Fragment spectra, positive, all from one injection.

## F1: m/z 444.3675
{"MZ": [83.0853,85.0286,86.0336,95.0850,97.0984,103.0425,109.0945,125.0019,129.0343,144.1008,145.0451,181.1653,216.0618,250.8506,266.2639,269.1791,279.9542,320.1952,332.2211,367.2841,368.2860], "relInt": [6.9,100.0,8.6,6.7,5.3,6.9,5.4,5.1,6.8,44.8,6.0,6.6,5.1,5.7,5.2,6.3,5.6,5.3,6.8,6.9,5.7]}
Level 3: CAR 18:0;O | C25H49NO5 | [M+H]+. The places of the oxygens and of any double bond are not determined. It comes off at 7.5 min.
Fragment ions: 83.0853 = C6H11+; 85.0286 = C4H5O2+; 95.0850 = C7H11+; 144.1008 = C7H14NO2+; 367.2841 = C22H39O4+ (C3H11NO lost)

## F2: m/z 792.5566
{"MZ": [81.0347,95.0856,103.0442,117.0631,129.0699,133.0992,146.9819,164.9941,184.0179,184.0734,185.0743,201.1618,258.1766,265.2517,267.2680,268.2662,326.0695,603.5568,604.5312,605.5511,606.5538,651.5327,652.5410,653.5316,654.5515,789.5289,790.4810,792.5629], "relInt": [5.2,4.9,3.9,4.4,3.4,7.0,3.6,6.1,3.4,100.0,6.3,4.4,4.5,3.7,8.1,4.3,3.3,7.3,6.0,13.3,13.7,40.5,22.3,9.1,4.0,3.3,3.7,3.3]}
Ion formula C45H79NO8P+; adduct and structure open. It comes off at 13.2 min.
Fragment ions: 95.0856 = C7H11+; 133.0992 = C10H13+; 164.9941 = C4H6O5P+; 201.1618 = C15H21+; 267.2680 = C18H35O+; 651.5327 = C43H71O4+ (C2H8NO4P lost); 652.5410 = C39H75NO4P+ (C6H4O4 lost)

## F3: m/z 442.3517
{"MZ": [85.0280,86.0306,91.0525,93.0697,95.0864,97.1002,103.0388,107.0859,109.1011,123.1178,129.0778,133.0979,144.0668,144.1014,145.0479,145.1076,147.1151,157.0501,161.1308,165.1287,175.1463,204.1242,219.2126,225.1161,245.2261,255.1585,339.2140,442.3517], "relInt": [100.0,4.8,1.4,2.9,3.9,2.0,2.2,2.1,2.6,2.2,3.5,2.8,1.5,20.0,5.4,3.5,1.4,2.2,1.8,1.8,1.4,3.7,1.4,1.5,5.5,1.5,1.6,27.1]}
CAR 18:1;O, C25H47NO5, [M+H]+; acylcarnitine by its class-specific fragments. It comes off at 6.9 min.
Fragment ions: 85.0280 = C4H5O2+; 144.1014 = C7H14NO2+; 145.0479 = C6H9O4+; 442.3517 = C25H48NO5+ precursor

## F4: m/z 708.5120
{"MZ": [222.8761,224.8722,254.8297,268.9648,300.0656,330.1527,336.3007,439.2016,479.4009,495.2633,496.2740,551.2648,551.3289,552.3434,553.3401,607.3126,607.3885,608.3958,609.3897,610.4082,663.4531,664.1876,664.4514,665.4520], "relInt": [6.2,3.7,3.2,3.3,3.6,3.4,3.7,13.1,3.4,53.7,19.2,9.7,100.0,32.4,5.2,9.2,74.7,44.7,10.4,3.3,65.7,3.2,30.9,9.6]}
Unassigned. It comes off at 11.7 min.

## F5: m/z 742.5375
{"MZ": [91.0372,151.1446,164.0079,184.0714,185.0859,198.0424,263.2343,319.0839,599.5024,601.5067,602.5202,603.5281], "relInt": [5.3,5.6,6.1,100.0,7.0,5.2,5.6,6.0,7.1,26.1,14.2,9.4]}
Ion formula C41H77NO8P+; adduct and structure open. Class: Glycerophospholipids. It comes off at 8.3 min.
Fragment ions: 91.0372 = C3H7O3+; 263.2343 = C18H31O+; 599.5024 = C39H67O4+ (C2H10NO4P lost); 602.5202 = C35H73NO4P+ (C6H4O4 lost); 603.5281 = C39H71O4+ (C2H6NO4P lost)

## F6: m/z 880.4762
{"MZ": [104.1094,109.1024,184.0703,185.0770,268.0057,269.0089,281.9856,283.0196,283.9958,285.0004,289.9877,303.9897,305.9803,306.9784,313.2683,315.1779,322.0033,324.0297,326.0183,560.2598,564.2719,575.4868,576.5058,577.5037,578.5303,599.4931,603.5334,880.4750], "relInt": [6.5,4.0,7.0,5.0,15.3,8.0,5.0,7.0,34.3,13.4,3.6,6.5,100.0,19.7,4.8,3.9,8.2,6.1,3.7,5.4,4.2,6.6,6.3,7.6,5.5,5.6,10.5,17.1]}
Not annotated. It comes off at 9.4 min.

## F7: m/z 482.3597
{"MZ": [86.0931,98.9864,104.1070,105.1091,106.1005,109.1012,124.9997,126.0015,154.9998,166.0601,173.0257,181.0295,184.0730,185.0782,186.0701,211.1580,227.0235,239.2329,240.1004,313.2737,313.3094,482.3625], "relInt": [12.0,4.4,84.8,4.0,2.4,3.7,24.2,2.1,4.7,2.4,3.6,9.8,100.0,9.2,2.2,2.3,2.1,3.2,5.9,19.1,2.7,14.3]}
C24H52NO6P, [M+H]+: LPC O-16:0 or an isomer (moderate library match). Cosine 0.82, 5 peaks. It comes off at 6.9 min.
Fragment ions: 104.1070 = C5H14NO+; 124.9997 = C2H6O4P+; 482.3625 = C24H53NO6P+ precursor

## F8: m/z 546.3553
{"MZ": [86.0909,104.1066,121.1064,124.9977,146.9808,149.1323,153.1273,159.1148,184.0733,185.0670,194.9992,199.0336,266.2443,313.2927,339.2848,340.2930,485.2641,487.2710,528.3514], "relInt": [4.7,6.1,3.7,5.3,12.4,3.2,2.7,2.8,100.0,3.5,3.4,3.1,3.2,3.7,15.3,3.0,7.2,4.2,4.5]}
Ion formula C28H53NO7P+; adduct and structure open. Class: Glycerophospholipids. It comes off at 6.7 min.
Fragment ions: 104.1066 = C5H14NO+; 339.2848 = C21H39O3+

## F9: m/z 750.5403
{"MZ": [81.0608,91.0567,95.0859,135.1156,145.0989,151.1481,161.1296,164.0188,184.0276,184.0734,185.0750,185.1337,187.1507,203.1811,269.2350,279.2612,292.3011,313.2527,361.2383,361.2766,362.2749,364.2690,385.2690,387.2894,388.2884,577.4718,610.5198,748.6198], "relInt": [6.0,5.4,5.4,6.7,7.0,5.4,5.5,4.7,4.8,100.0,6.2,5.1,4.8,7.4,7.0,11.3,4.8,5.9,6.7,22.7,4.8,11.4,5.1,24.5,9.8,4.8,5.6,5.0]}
Tentative composition C43H77NO7P+. Class: Glycerophospholipids. It comes off at 8.9 min.
Fragment ions: 95.0859 = C7H11+; 135.1156 = C10H15+; 151.1481 = C11H19+; 313.2527 = C22H33O+; 361.2766 = C26H35N+•; 577.4718 = C36H66O3P+ (C7H11NO4 lost)

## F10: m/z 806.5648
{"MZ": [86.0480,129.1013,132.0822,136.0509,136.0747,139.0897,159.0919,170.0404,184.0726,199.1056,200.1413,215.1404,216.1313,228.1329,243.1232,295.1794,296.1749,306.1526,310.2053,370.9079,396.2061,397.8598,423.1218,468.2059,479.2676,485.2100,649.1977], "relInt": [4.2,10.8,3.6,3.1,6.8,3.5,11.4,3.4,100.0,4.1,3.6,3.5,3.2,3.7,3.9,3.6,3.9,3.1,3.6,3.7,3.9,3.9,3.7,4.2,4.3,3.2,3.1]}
PC 38:6, C46H80NO8P, [M+H]+; phosphatidylcholine by its class-specific fragments. It comes off at 6.5 min.
Fragment ions: 136.0747 = C8H10NO+

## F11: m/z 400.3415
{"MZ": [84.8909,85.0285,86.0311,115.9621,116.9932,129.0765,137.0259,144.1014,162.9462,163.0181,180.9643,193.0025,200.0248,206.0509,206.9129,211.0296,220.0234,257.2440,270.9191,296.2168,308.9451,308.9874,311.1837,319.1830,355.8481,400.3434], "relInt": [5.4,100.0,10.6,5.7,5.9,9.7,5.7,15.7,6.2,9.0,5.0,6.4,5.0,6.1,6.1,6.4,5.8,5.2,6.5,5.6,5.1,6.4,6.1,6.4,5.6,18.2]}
Ion formula C23H46NO4+; adduct and structure open. Class: Fatty Acyls. It comes off at 7.6 min.
Fragment ions: 85.0285 = C4H5O2+; 144.1014 = C7H14NO2+; 257.2440 = C16H33O2+ (C7H13NO2 lost); 400.3434 = C23H46NO4+ precursor

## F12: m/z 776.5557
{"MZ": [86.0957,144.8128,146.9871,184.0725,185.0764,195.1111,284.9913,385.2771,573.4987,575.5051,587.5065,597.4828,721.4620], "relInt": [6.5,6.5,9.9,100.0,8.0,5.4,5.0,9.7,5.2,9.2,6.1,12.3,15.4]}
Tentative composition C45H79NO7P+. Class: Glycerophospholipids. It comes off at 9.2 min.
Fragment ions: 86.0957 = C5H12N+

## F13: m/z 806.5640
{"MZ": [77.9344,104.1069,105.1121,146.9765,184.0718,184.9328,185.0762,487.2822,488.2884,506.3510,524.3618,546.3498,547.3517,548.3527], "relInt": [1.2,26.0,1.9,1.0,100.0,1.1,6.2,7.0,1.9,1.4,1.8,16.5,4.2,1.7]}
Fragments are those of a phosphatidylcholine. Mass fits PC 38:6, C46H80NO8P, as [M+H]+. It comes off at 7.4 min.
Fragment ions: 104.1069 = C5H14NO+; 546.3498 = C28H53NO7P+

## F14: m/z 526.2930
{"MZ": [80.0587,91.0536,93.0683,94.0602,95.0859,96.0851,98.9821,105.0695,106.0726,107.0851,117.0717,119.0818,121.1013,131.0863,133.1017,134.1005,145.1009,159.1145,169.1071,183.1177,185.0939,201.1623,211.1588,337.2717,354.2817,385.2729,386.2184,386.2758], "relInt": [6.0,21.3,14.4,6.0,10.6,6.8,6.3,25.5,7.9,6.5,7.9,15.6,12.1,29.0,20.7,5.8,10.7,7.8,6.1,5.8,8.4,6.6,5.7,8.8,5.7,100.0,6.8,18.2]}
Fragments are those of a lysophosphatidylethanolamine. Mass fits LPE 22:6, C27H44NO7P, as [M+H]+. The chain is known only by its carbons and double bonds. It comes off at 6.3 min.
Fragment ions: 91.0536 = C7H7+; 93.0683 = C7H9+; 95.0859 = C7H11+; 105.0695 = C8H9+; 107.0851 = C8H11+; 121.1013 = C9H13+; 145.1009 = C11H13+; 201.1623 = C15H21+; 337.2717 = C21H37O3+ (C6H8NO4P lost); 385.2729 = C25H37O3+ (C2H8NO4P lost)

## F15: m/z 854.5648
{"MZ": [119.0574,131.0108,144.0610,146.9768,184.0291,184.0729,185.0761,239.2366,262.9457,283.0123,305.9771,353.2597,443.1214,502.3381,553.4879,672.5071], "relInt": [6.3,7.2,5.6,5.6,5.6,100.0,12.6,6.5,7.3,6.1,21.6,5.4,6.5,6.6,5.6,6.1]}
[M+H]+ of PC 42:10, C50H80NO8P. It comes off at 8.2 min.
Fragment ions: 239.2366 = C16H31O+; 283.0123 = C15H8O4P+

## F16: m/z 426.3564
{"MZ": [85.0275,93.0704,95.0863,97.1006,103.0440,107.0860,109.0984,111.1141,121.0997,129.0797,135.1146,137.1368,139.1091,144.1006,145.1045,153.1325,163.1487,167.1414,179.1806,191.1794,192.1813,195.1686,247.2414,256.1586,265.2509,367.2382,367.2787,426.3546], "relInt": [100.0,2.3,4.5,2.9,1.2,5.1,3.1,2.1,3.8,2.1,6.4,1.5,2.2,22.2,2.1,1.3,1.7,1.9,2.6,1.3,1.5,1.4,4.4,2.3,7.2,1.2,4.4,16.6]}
[M+H]+ of CAR 18:1, C25H47NO4 (rule-based lipid annotation). It comes off at 7.8 min.
Fragment ions: 85.0275 = C4H5O2+; 107.0860 = C8H11+; 144.1006 = C7H14NO2+; 247.2414 = C18H31+ (C7H17NO4 lost); 265.2509 = C18H33O+ (C7H15NO3 lost); 426.3546 = C25H48NO4+ precursor

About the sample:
Organism or sample type: Mus musculus
MS platform: maXis
This injection: health: healthy; background: antibiotic treated (ampicillin, vancomycin, neomycin, metronidazole); method: C18 reverse phase, ESI positive, maXis Impact HD; extract: methanol-water (7:3); treatment: gavage of Taurocholic acid; material: esophagus
Project: Antibiotic Mice All Tissue
